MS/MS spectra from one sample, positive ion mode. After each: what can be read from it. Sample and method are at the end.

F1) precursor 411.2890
69.0705=5% C5H9+
81.0703=15% C6H9+
93.0702=6% C7H9+
95.0862=18% C7H11+
105.0705=7% C8H9+
107.0857=10% C8H11+
109.1015=9% C8H13+
113.0964=16% C7H13O+
119.0857=12% C9H11+
121.1015=5% C9H13+
131.0856=6% C10H11+
133.1013=12% C10H13+
135.1168=7% C10H15+
143.0856=6% C11H11+
145.1014=8% C11H13+
147.1171=7% C11H15+
149.1335=5% C11H17+
155.0849=6% C12H11+
157.1013=10% C12H13+
159.1169=15% C12H15+
169.1014=7% C13H13+
171.1171=7% C13H15+
173.1319=8% C13H17+
197.1327=11% C15H17+
199.1486=8% C15H19+
211.0944=13%
211.1487=11% C16H19+
225.1643=6% C17H21+
251.1792=5% C19H23+
253.1951=15% C19H25+
292.2276=11%
293.2325=6%
365.2840=13% C26H37O+ (loss of CH2O2)
371.2199=7%
393.2773=10%
411.2885=100% C27H39O3+ (precursor)
Call: Composition C27H39O3+; not identified further. Elutes at 278 s.

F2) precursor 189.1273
56.9656=2%
67.9329=2%
81.0708=2% C6H9+
81.8857=2%
91.0547=3% C7H7+ (loss of C6H10O)
95.0862=3% C7H11+ (loss of C6H6O)
105.0703=5% C8H9+ (loss of C5H8O)
107.0858=3% C8H11+ (loss of C5H6O)
119.0857=5% C9H11+ (loss of C4H6O)
121.0649=5% C8H9O+ (loss of C5H8)
129.0697=2% C10H9+ (loss of C3H8O)
133.0648=11% C9H9O+ (loss of C4H8)
133.1013=6% C10H13+ (loss of C3H4O)
143.0853=9% C11H11+ (loss of C2H6O)
145.1015=2% C11H13+ (loss of C2H4O)
147.0807=15% C10H11O+ (loss of C3H6)
147.1167=5% C11H15+ (loss of C2H2O)
161.0958=3% C11H13O+ (loss of C2H4)
161.1325=3% C12H17+ (loss of CO)
162.0549=4%
171.1167=5% C13H15+ (loss of H2O)
189.1275=100% C13H17O+ (precursor)
Call: Composition C13H17O+; not identified further. Elutes at 278 s.

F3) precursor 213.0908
91.0547=12% C7H7+
103.0546=6% C8H7+
107.0495=40% C7H7O+
109.0287=4%
117.0700=4% C9H9+ (loss of C5H4O2)
121.0287=8% C7H5O2+ (loss of C7H8)
135.0441=100% C8H7O2+ (loss of C6H6)
143.0851=5% C11H11+ (loss of C3H2O2)
157.1010=7% C12H13+ (loss of C2O2)
167.0853=10% C13H11+ (loss of CH2O2)
171.1171=4%
177.0699=4%
195.0805=5% C14H11O+ (loss of H2O)
213.0910=92% C14H13O2+ (precursor)
Call: Composition C14H13O2+; not identified further. Likely class: Stilbenes. Elutes at 280 s.

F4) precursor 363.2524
67.0550=5% C5H7+
81.0706=12% C6H9+
93.0704=4% C7H9+
95.0862=8% C7H11+
105.0703=18% C8H9+
107.0856=10% C8H11+
109.1015=7% C8H13+
119.0858=8% C9H11+
121.1012=13% C9H13+
131.0857=11% C10H11+
133.1013=22% C10H13+
135.1170=9% C10H15+
145.1010=16% C11H13+
147.1168=15% C11H15+
157.1012=8% C12H13+
159.1167=46% C12H15+
161.1322=13% C12H17+
165.0910=11% C10H13O2+
171.1170=5% C13H15+
173.1324=13% C13H17+
185.1326=6% C14H17+
187.1483=5% C14H19+
199.1481=5% C15H19+
251.1796=5%
253.1951=55%
254.1985=6%
271.2057=34%
281.2260=14% C21H29+ (loss of CH6O4)
291.2102=7%
299.2370=14%
309.2211=20% C22H29O+ (loss of 3 H2O)
327.2316=100% C22H31O2+ (loss of 2 H2O)
328.2350=15%
345.2421=66% C22H33O3+ (loss of H2O)
346.2440=8%
363.2528=13% C22H35O4+ (precursor)
Call: Level 3: related to the [M+H]+ ion of Digitoxigenin, CC12CCC(O)CC1CCC1C2CCC2(C)C(C3=CC(=O)OC3)CCC12O, with -C (-12.0000 Da). 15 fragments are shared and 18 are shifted. Ion C22H35O4+, neutral C22H34O4. Treat the relationship as a lead only. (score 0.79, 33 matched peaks). Elutes at 281 s.

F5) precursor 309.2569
81.0703=9% C6H9+
93.0704=6% C7H9+
95.0860=6% C7H11+
105.0701=5% C8H9+
107.0858=7% C8H11+
109.1014=7% C8H13+
119.0853=3% C9H11+
121.1014=6% C9H13+
131.0857=3% C10H11+
133.1013=5% C10H13+
135.1167=6% C10H15+
143.0853=3% C11H11+
145.1014=6% C11H13+
147.1165=11% C11H15+
149.1326=7% C11H17+
157.1012=4% C12H13+
159.1167=17% C12H15+
161.1324=13% C12H17+
163.1483=3% C12H19+
173.1324=6% C13H17+
175.1481=4% C13H19+
185.1325=7% C14H17+
187.1482=6% C14H19+
195.1171=3% C15H15+
197.1322=4% C15H17+
199.1478=11% C15H19+
201.1637=5% C15H21+
211.1475=4% C16H19+ (loss of C7H14)
213.1637=10% C16H21+ (loss of C7H12)
227.1798=6% C17H23+ (loss of C6H10)
251.1793=5% C19H23+ (loss of C4H10)
253.1945=5% C19H25+ (loss of C4H8)
273.1859=4%
281.2249=3%
291.2093=7%
309.2575=100% C23H33+ (precursor)
Call: Composition C23H33+; not identified further. This ion alone may not settle the call. Elutes at 281 s.

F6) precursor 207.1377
55.0550=11% C4H7+
56.9654=7%
73.9532=6%
79.0991=6%
81.0702=7% C6H9+
87.9676=8%
91.0547=16% C7H7+
93.0700=10% C7H9+
95.0858=7% C7H11+
99.0445=9% C5H7O2+
101.0601=9% C5H9O2+
105.0703=20% C8H9+
107.0858=19% C8H11+
119.0496=16% C8H7O+ (loss of C5H12O)
119.0858=27% C9H11+ (loss of C4H8O2)
133.1010=12% C10H13+ (loss of C3H6O2)
147.0440=30%
147.0794=10%
147.1170=100% C11H15+ (loss of C2H4O2)
149.0228=10%
149.0593=14% C9H9O2+ (loss of C4H10)
151.0760=17% C9H11O2+ (loss of C4H8)
161.1318=16% C12H17+ (loss of CH2O2)
164.0468=29%
165.1137=13%
179.0703=32%
182.2282=6%
189.1270=12% C13H17O+ (loss of H2O)
192.0414=14%
195.0136=7%
207.1385=26% C13H19O2+ (precursor)
Call: Composition C13H19O2+; not identified further. Elutes at 285 s.

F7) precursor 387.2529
81.0704=6% C6H9+
93.0705=3% C7H9+
95.0860=5% C7H11+
105.0702=3% C8H9+
119.0857=4% C9H11+
121.0648=4% C8H9O+
121.1015=4% C9H13+
133.1014=5% C10H13+
145.1013=4% C11H13+
147.1167=3% C11H15+
149.0960=5% C10H13O+
157.1013=5% C12H13+
159.0805=3% C11H11O+
173.0961=15% C12H13O+
175.1118=12% C12H15O+
187.1116=5% C13H15O+
208.0978=4%
213.1273=3% C15H17O+
227.1428=5% C16H19O+
315.1967=5%
327.1949=4%
333.2203=4% C24H29O+ (loss of 3 H2O)
351.2314=12% C24H31O2+ (loss of 2 H2O)
369.2423=100% C24H33O3+ (loss of H2O)
370.2450=12%
387.2534=23% C24H35O4+ (precursor)
Call: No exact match. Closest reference: Muricholic acid, CC(CCC(=O)O)C1CCC2C3C(O)C(O)C4CC(O)CCC4(C)C3CCC12C ([M+H-2H2O]+ 373.2737), shifted by +13.9793 (+O -H2). (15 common, 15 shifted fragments) That gives C24H35O4+. The formula is firmer than the structure. Elutes at 287 s.

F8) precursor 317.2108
67.0549=6% C5H7+
81.0704=13% C6H9+
83.0861=6% C6H11+
95.0859=12% C7H11+
107.0859=8% C8H11+
109.1013=15% C8H13+
121.1012=9% C9H13+
123.1171=7% C9H15+
131.0856=5% C10H11+
133.1008=10% C10H13+
139.1117=5% C9H15O+
145.1015=6% C11H13+
147.1166=18% C11H15+
149.0961=9% C10H13O+
149.1323=8% C11H17+
157.1010=6% C12H13+
159.1167=7% C12H15+
161.1321=8% C12H17+
163.1116=7% C11H15O+
171.1166=6% C13H15+
175.1118=5% C12H15O+
193.1222=15% C12H17O2+
197.1321=5% C15H17+
211.1474=8% C16H19+
213.1632=6% C16H21+
215.1429=6% C15H19O+
252.2686=25%
253.1949=22% C19H25+ (loss of CH2O2 + H2O)
253.2713=9%
270.2785=20%
271.2054=29% C19H27O+ (loss of CH2O2)
271.2328=5%
271.2821=8%
298.2733=9%
299.1996=17% C20H27O2+ (loss of H2O)
317.2107=100% C20H29O3+ (precursor)
Call: Composition C20H29O3+; not identified further. Elutes at 288 s.
Ranked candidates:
  CC(C)(O)c1ccc2c(c1)CCC1C(C)(C(=O)O)CCCC21C as [M+H]+: 9%
  12-hydroxy-kaura-9(11),16-dien-18-oic acid, C=C1CC23CCC4C(C)(C(=O)O)CCCC4(C)C2=CC(O)C1C3 as [M+H]+: 6%
  CC(C)C1(O)C=C2C(=O)CC3C(C)(C(=O)O)CCCC3(C)C2CC1 as [M+H-H2O]+: 5%
  CC(C)c1ccc2c(c1)C(O)CC1C(C)(C(=O)O)CCCC21C as [M+H]+: 3%
  not listed: 77%

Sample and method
Sample origin: Rattus norvegicus
MS platform: Q Exactive
Study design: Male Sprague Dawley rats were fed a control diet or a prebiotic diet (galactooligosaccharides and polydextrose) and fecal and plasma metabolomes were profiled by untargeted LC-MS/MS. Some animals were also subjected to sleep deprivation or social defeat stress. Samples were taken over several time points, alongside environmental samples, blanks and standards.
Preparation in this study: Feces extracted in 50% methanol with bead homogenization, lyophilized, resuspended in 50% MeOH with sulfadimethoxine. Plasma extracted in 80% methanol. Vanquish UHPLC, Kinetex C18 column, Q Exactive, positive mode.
Material: feces
Extract: methanol-water methanol-water (1:1)
Latitude and longitude as deposited: 42.06 N, 87.67 W
Time: time point 2
Strain: Sprague Dawley
Method: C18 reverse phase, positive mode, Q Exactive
Treatment: control diet
Dataset: ONR Primary - Stool and Plasma
Accession: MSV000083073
